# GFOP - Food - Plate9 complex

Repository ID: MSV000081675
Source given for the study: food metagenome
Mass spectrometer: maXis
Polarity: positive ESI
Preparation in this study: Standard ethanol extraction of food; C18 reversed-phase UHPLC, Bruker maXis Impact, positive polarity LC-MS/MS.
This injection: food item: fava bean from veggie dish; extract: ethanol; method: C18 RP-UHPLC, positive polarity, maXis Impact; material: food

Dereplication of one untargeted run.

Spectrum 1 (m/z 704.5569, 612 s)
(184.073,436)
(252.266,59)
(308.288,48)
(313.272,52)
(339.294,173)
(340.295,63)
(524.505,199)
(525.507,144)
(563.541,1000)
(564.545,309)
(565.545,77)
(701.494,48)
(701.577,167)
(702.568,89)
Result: Ion formula C39H79NO7P+; adduct and structure open.

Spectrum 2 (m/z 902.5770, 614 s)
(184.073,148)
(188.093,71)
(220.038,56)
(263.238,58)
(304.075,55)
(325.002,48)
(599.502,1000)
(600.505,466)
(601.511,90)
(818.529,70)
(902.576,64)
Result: Likely formula C47H84NO13P ([M+H]+, ion C47H85NO13P+).
Ranked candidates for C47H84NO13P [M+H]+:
- CCCCCC=CCC=CCCCCCCCC(=O)OCC(COP(=O)(O)OCCNCC1(O)OCC(O)C(O)C1O)OC(=O)CCCCCCCC=CCC=CCCCCC (in silico), p=0.22
- none of these, p=0.78

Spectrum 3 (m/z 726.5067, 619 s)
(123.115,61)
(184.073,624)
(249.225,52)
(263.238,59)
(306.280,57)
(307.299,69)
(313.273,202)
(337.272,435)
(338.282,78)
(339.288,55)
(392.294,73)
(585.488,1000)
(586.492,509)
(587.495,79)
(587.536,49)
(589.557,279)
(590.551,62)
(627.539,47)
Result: Ion formula C40H73NO8P+; adduct and structure open.

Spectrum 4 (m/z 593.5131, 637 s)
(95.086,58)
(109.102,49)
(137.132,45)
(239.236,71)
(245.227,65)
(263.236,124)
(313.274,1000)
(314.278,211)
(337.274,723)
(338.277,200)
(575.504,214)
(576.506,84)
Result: Likely formula C37H68O5 ([M+H]+, ion C37H69O5+).

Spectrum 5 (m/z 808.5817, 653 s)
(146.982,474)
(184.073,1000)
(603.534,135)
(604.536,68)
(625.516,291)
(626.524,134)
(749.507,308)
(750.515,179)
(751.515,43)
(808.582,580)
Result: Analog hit: PC 36:1 | [M+Na]+ | delta -2.0157 | -H2. So [M+Na]+ of C44H84NO8P. The formula is firmer than the structure.

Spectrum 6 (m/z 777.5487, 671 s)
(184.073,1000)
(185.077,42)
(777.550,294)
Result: No annotation.

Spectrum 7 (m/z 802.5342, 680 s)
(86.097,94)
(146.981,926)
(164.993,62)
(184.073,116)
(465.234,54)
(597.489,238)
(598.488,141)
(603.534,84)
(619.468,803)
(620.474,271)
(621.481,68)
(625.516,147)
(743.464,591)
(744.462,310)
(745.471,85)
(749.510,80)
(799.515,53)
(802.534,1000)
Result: [M+Na]+ of PC 36:5, C44H78NO8P.

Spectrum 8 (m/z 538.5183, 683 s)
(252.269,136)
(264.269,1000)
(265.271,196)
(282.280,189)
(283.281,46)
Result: ceramide; Cer 18:1;O2/16:0; C34H67NO3; [M+H]+.

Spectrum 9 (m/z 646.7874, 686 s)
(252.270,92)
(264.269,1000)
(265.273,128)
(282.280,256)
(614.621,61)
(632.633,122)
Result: Unassigned.

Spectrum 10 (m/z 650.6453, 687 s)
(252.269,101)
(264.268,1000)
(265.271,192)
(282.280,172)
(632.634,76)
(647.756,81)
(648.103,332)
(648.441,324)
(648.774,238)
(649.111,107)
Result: Head-group and chain ions give ceramide: Cer 18:1;O2/24:0, C42H83NO3, [M+H]+. Double-bond positions are not determined.

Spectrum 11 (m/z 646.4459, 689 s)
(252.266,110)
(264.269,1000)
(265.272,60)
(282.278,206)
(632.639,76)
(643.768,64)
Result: No annotation.

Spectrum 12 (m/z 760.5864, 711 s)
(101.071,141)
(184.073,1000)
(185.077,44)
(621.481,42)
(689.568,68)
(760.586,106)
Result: Fragments are those of a phosphatidylcholine. Mass fits PC 34:1, C42H82NO8P, as [M+H]+. Sum composition; the individual chains are not resolved.

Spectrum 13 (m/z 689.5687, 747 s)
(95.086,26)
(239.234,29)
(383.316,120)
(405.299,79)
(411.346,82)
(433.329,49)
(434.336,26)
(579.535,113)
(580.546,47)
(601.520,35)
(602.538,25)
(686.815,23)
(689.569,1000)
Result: Likely formula C41H78O6 ([M+Na]+, ion C41H78NaO6+).

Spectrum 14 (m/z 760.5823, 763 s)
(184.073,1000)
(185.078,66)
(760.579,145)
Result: Fragments are those of a phosphatidylcholine. Mass fits PC 34:1, C42H82NO8P, as [M+H]+. Only the total of carbons and double bonds is known.
